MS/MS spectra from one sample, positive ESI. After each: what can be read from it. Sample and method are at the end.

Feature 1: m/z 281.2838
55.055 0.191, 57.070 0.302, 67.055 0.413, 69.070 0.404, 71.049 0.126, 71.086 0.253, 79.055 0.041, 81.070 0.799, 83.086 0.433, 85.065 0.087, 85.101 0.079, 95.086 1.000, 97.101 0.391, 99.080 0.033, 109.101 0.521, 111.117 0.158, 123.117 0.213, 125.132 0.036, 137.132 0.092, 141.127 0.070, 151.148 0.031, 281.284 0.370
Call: Ion formula C19H37O+; adduct and structure open. Elutes at 6.7 min.
Peak assignments: 55.055: C4H7+ | 57.070: C4H9+ | 67.055: C5H7+ | 69.070: C5H9+ | 71.049: C4H7O+ | 71.086: C5H11+ | 79.055: C6H7+ | 81.070: C6H9+ | 83.086: C6H11+ (C13H26O lost) | 85.065: C5H9O+ (C14H28 lost) | 85.101: C6H13+ (C13H24O lost) | 95.086: C7H11+ (C12H26O lost) | 97.101: C7H13+ (C12H24O lost) | 109.101: C8H13+ (C11H24O lost) | 111.117: C8H15+ (C11H22O lost) | 123.117: C9H15+ (C10H22O lost) | 137.132: C10H17+ (C9H20O lost) | 141.127: C9H17O+ (C10H20 lost) | 281.284: C19H37O+ (precursor)

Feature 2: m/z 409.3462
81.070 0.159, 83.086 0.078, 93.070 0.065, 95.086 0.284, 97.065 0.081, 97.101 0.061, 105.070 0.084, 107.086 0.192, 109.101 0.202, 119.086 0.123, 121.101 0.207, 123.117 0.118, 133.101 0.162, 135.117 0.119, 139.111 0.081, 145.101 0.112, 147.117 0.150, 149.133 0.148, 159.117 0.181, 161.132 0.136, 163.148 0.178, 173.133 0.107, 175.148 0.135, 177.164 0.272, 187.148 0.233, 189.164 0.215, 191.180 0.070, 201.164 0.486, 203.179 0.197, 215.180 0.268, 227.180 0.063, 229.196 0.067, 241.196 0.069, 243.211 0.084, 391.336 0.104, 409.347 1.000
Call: Ion formula C29H45O+; adduct and structure open. Elutes at 6.7 min.
Peak assignments: 81.070: C6H9+ | 83.086: C6H11+ | 93.070: C7H9+ | 95.086: C7H11+ | 97.065: C6H9O+ | 97.101: C7H13+ | 105.070: C8H9+ | 107.086: C8H11+ | 109.101: C8H13+ | 119.086: C9H11+ | 121.101: C9H13+ | 123.117: C9H15+ | 133.101: C10H13+ | 135.117: C10H15+ | 139.111: C9H15O+ | 145.101: C11H13+ | 147.117: C11H15+ | 149.133: C11H17+ | 159.117: C12H15+ | 161.132: C12H17+ | 163.148: C12H19+ | 173.133: C13H17+ | 175.148: C13H19+ | 177.164: C13H21+ | 187.148: C14H19+ | 189.164: C14H21+ | 191.180: C14H23+ | 201.164: C15H21+ | 203.179: C15H23+ | 215.180: C16H23+ (C13H22O lost) | 227.180: C17H23+ (C12H22O lost) | 243.211: C18H27+ (C11H18O lost) | 391.336: C29H43+ (H2O lost) | 409.347: C29H45O+ (precursor)

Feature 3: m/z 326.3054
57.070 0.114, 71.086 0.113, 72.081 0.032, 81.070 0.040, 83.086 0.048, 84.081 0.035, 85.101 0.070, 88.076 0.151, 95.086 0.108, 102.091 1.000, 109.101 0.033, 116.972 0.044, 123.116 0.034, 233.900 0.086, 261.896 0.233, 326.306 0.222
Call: Ion formula C20H40NO2+; adduct and structure open. Elutes at 6.7 min.
Peak assignments: 57.070: C4H9+ | 71.086: C5H11+ | 83.086: C6H11+ | 85.101: C6H13+ | 88.076: C4H10NO+ | 95.086: C7H11+ | 102.091: C5H12NO+ | 326.306: C20H40NO2+ (precursor)

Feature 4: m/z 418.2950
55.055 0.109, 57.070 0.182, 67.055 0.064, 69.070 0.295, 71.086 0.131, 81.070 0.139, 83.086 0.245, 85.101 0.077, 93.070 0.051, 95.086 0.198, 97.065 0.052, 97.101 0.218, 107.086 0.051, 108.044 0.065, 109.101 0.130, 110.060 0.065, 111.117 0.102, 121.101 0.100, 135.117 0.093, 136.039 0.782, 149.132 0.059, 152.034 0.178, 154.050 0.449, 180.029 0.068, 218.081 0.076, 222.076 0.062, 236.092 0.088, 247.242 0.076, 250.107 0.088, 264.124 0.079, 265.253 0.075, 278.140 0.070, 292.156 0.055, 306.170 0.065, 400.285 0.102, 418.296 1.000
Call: Ion formula C25H40NO4+; adduct and structure open. Elutes at 6.7 min.
Peak assignments: 55.055: C4H7+ | 57.070: C4H9+ | 67.055: C5H7+ | 69.070: C5H9+ | 71.086: C5H11+ | 81.070: C6H9+ | 83.086: C6H11+ | 85.101: C6H13+ | 93.070: C7H9+ | 95.086: C7H11+ | 97.065: C6H9O+ | 97.101: C7H13+ | 107.086: C8H11+ | 108.044: C6H6NO+ | 109.101: C8H13+ | 110.060: C6H8NO+ | 111.117: C8H15+ | 121.101: C9H13+ | 135.117: C10H15+ | 136.039: C7H6NO2+ | 149.132: C11H17+ | 152.034: C7H6NO3+ | 154.050: C7H8NO3+ | 180.029: C8H6NO4+ | 218.081: C12H12NO3+ | 222.076: C11H12NO4+ (C14H28 lost) | 236.092: C12H14NO4+ (C13H26 lost) | 247.242: C18H31+ (C7H9NO4 lost) | 250.107: C13H16NO4+ (C12H24 lost) | 264.124: C14H18NO4+ (C11H22 lost) | 265.253: C18H33O+ (C7H7NO3 lost) | 278.140: C15H20NO4+ (C10H20 lost) | 306.170: C17H24NO4+ (C8H16 lost) | 400.285: C25H38NO3+ (H2O lost) | 418.296: C25H40NO4+ (precursor)

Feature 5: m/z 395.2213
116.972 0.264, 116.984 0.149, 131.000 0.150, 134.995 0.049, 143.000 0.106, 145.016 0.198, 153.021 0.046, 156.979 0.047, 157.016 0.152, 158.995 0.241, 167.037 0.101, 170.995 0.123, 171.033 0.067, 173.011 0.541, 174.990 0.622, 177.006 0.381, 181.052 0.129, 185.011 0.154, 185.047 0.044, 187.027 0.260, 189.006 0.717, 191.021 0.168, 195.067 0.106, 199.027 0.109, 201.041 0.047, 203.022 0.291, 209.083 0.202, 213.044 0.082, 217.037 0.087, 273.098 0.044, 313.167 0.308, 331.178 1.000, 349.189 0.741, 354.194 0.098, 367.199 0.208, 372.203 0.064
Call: Not annotated. Elutes at 6.8 min.

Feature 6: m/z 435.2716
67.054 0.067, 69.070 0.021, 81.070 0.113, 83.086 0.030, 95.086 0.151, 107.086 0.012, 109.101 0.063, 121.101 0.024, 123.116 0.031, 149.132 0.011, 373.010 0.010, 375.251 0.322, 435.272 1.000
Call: C23H40NaO6+; most likely C23H40O6 as [M+Na]+. No structure assigned. Elutes at 6.8 min.
Peak assignments: 67.054: C5H7+ | 69.070: C5H9+ | 81.070: C6H9+ | 83.086: C6H11+ | 95.086: C7H11+ | 109.101: C8H13+ | 121.101: C9H13+ | 123.116: C9H15+ | 375.251: C21H36NaO4+ (C2H4O2 lost) | 435.272: C23H40NaO6+ (precursor)
Possible structures for C23H40O6 [M+Na]+ (probability): 2,4-diacetyloxyheptadec-16-enyl acetate, C=CCCCCCCCCCCCC(CC(COC(C)=O)OC(C)=O)OC(C)=O: 0.28 | other: 0.72

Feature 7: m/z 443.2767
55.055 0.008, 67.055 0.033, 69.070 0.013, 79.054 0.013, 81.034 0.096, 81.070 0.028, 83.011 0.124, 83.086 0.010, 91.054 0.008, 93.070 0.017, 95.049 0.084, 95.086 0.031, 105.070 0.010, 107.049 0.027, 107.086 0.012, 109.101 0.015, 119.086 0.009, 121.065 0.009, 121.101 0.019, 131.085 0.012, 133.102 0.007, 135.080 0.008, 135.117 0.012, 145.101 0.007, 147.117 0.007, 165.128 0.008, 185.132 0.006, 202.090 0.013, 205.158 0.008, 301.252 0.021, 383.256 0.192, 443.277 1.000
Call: C25H40NaO5+; most likely C25H40O5 as [M+Na]+. No structure assigned. Elutes at 6.8 min.
Peak assignments: 55.055: C4H7+ | 67.055: C5H7+ | 69.070: C5H9+ | 79.054: C6H7+ | 81.034: C5H5O+ | 81.070: C6H9+ | 83.011: C2H4NaO2+ | 83.086: C6H11+ | 91.054: C7H7+ | 93.070: C7H9+ | 95.049: C6H7O+ | 95.086: C7H11+ | 105.070: C8H9+ | 107.049: C7H7O+ | 107.086: C8H11+ | 109.101: C8H13+ | 119.086: C9H11+ | 121.065: C8H9O+ | 121.101: C9H13+ | 131.085: C10H11+ | 135.080: C9H11O+ | 135.117: C10H15+ | 165.128: C11H17O+ | 205.158: C14H21O+ | 301.252: C21H33O+ (C4H7NaO4 lost) | 383.256: C23H36NaO3+ (C2H4O2 lost) | 443.277: C25H40NaO5+ (precursor)

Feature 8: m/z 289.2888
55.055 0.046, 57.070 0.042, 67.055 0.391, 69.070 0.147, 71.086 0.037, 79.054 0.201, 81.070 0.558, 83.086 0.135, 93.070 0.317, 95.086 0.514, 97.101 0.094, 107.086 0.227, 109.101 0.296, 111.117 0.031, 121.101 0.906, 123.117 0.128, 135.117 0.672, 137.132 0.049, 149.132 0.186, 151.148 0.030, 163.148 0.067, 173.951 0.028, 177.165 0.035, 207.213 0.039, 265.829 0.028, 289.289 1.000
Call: Ion formula C21H37+; adduct and structure open. Elutes at 6.8 min.
Peak assignments: 55.055: C4H7+ | 57.070: C4H9+ | 67.055: C5H7+ | 69.070: C5H9+ | 71.086: C5H11+ | 79.054: C6H7+ | 81.070: C6H9+ | 83.086: C6H11+ | 93.070: C7H9+ (C14H28 lost) | 95.086: C7H11+ (C14H26 lost) | 97.101: C7H13+ (C14H24 lost) | 107.086: C8H11+ (C13H26 lost) | 109.101: C8H13+ (C13H24 lost) | 121.101: C9H13+ (C12H24 lost) | 123.117: C9H15+ (C12H22 lost) | 135.117: C10H15+ (C11H22 lost) | 137.132: C10H17+ (C11H20 lost) | 149.132: C11H17+ (C10H20 lost) | 163.148: C12H19+ (C9H18 lost) | 289.289: C21H37+ (precursor)

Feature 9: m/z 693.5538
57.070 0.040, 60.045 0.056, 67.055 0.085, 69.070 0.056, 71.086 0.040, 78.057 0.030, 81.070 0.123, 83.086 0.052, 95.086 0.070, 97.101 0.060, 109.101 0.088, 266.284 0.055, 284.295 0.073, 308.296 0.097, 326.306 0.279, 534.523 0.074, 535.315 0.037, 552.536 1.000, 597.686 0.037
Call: C37H78N2O7P+; most likely C37H77N2O7P as [M+H]+. No structure assigned. Likely class: Organic phosphoric acids and derivatives. Elutes at 6.8 min.
Peak assignments: 57.070: C4H9+ | 60.045: C2H6NO+ | 67.055: C5H7+ | 69.070: C5H9+ | 81.070: C6H9+ | 83.086: C6H11+ | 95.086: C7H11+ | 97.101: C7H13+ | 109.101: C8H13+ | 266.284: C18H36N+ | 284.295: C18H38NO+ | 308.296: C20H38NO+ | 326.306: C20H40NO2+ | 534.523: C35H68NO2+ (C2H10NO5P lost) | 552.536: C35H70NO3+ (C2H8NO4P lost)

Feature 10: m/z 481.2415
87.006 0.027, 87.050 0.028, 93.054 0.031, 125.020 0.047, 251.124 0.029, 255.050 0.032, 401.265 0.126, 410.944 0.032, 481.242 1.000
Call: No confident match or formula. Elutes at 6.8 min.

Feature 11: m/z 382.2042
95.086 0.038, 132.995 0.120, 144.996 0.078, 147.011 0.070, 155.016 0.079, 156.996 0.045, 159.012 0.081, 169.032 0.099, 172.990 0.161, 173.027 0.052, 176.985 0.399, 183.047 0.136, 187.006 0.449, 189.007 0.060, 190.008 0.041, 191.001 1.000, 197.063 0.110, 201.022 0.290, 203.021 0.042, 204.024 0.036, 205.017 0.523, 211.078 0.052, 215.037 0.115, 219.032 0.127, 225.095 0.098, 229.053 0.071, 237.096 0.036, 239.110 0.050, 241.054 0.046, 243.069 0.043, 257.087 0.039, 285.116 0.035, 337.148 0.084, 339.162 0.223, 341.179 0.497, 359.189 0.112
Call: Unknown. Elutes at 6.9 min.

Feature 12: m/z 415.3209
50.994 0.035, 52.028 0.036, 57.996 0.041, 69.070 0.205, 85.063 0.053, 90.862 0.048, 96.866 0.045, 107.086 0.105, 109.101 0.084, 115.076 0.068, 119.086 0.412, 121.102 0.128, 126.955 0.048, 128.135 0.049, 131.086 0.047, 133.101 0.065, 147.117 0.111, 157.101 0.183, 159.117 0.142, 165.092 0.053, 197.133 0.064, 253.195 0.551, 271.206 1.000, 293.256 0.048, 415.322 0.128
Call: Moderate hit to diosgenin, CC1CCC2(OC1)OC1CC3C4CC=C5CC(O)CCC5(C)C4CCC3(C)C1C2C; C27H42O3 as [M+H]+. The formula is firmer than the structure. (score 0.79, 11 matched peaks). Elutes at 6.9 min.
Peak assignments: 69.070: C5H9+ | 107.086: C8H11+ | 109.101: C8H13+ | 121.102: C9H13+ | 133.101: C10H13+ | 147.117: C11H15+ | 157.101: C12H13+ | 159.117: C12H15+ | 197.133: C15H17+ | 253.195: C19H25+ (C8H18O3 lost) | 271.206: C19H27O+ (C8H16O2 lost) | 415.322: C27H43O3+ (precursor)

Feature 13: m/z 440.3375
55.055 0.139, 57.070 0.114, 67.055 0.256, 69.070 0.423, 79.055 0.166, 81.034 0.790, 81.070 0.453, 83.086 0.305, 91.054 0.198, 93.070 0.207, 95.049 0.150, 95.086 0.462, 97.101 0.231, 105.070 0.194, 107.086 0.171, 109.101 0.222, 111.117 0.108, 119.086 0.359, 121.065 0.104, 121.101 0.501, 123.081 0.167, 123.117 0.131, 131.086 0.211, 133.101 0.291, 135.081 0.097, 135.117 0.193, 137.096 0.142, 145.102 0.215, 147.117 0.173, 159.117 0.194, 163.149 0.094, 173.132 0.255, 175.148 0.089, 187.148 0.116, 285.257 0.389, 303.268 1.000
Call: C25H46NO5+; most likely C25H42O5 as [M+NH4]+. No structure assigned. Likely class: Fatty Acyls. Elutes at 7.0 min.
Peak assignments: 55.055: C4H7+ | 57.070: C4H9+ | 67.055: C5H7+ | 69.070: C5H9+ | 79.055: C6H7+ | 81.034: C5H5O+ | 81.070: C6H9+ | 83.086: C6H11+ | 91.054: C7H7+ | 93.070: C7H9+ | 95.049: C6H7O+ | 95.086: C7H11+ | 97.101: C7H13+ | 105.070: C8H9+ | 107.086: C8H11+ | 109.101: C8H13+ | 111.117: C8H15+ | 119.086: C9H11+ | 121.065: C8H9O+ | 121.101: C9H13+ | 123.081: C8H11O+ | 123.117: C9H15+ | 131.086: C10H11+ | 133.101: C10H13+ | 135.081: C9H11O+ | 135.117: C10H15+ | 137.096: C9H13O+ | 145.102: C11H13+ | 147.117: C11H15+ | 159.117: C12H15+ | 163.149: C12H19+ | 173.132: C13H17+ | 175.148: C13H19+ | 187.148: C14H19+ | 303.268: C21H35O+ (C4H11NO4 lost)

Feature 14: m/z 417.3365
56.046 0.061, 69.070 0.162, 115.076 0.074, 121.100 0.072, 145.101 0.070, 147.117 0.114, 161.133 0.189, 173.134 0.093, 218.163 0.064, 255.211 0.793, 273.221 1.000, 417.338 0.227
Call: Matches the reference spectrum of Tigogenin. Formula C27H44O3, ion [M+H]+, structure CC1CCC2(OC1)OC1CC3C4CCC5CC(O)CCC5(C)C4CCC3(C)C1C2C. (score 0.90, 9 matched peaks). Elutes at 7.0 min.
Peak assignments: 69.070: C5H9+ | 115.076: C6H11O2+ | 121.100: C9H13+ | 145.101: C11H13+ | 147.117: C11H15+ | 161.133: C12H17+ | 255.211: C19H27+ (C8H18O3 lost) | 273.221: C19H29O+ (C8H16O2 lost) | 417.338: C27H45O3+ (precursor)

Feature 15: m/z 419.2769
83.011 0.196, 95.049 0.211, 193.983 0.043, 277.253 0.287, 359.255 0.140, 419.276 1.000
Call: C23H40NaO5+; most likely C23H40O5 as [M+Na]+. No structure assigned. Elutes at 7.0 min.
Peak assignments: 83.011: C2H4NaO2+ | 95.049: C6H7O+ | 277.253: C19H33O+ (C4H7NaO4 lost) | 359.255: C21H36NaO3+ (C2H4O2 lost) | 419.276: C23H40NaO5+ (precursor)

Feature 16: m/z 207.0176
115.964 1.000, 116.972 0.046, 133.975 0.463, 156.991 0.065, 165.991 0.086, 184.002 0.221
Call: No confident match or formula. Elutes at 7.1 min.

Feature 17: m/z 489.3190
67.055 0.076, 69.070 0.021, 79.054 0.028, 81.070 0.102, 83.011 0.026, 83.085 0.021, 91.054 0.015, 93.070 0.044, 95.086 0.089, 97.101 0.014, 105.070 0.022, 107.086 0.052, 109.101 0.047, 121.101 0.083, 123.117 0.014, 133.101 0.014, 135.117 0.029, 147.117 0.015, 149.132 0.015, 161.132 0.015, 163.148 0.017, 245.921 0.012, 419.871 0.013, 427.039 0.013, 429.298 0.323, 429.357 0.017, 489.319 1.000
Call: C27H46NaO6+; most likely C27H46O6 as [M+Na]+. No structure assigned. Elutes at 7.2 min.
Peak assignments: 67.055: C5H7+ | 69.070: C5H9+ | 79.054: C6H7+ | 81.070: C6H9+ | 83.011: C2H4NaO2+ | 83.085: C6H11+ | 91.054: C7H7+ | 93.070: C7H9+ | 95.086: C7H11+ | 97.101: C7H13+ | 105.070: C8H9+ | 107.086: C8H11+ | 109.101: C8H13+ | 121.101: C9H13+ | 123.117: C9H15+ | 133.101: C10H13+ | 135.117: C10H15+ | 147.117: C11H15+ | 149.132: C11H17+ | 161.132: C12H17+ | 163.148: C12H19+ | 429.298: C25H42NaO4+ (C2H4O2 lost) | 489.319: C27H46NaO6+ (precursor)

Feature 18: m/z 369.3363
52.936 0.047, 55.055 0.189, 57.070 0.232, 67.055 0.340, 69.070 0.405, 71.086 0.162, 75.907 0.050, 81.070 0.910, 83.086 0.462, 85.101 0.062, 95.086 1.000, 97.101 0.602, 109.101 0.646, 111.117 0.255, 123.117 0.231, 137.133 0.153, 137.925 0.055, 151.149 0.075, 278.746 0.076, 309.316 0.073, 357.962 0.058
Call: Ion formula C23H45O3+; adduct and structure open. Elutes at 7.2 min.
Peak assignments: 55.055: C4H7+ | 57.070: C4H9+ | 67.055: C5H7+ | 69.070: C5H9+ | 71.086: C5H11+ | 81.070: C6H9+ | 83.086: C6H11+ | 85.101: C6H13+ | 95.086: C7H11+ | 97.101: C7H13+ | 109.101: C8H13+ | 111.117: C8H15+ | 123.117: C9H15+ | 137.133: C10H17+ | 151.149: C11H19+ | 309.316: C21H41O+ (C2H4O2 lost)

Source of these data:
Species: Homo sapiens
MS platform: Q Exactive
Treatment: Rox diet
Time: 14 days after diet start
Clinical group: rheumatoid arthritis
Material: feces
Data set: Pilot Data - Human Rheumatoid arthritis
MassIVE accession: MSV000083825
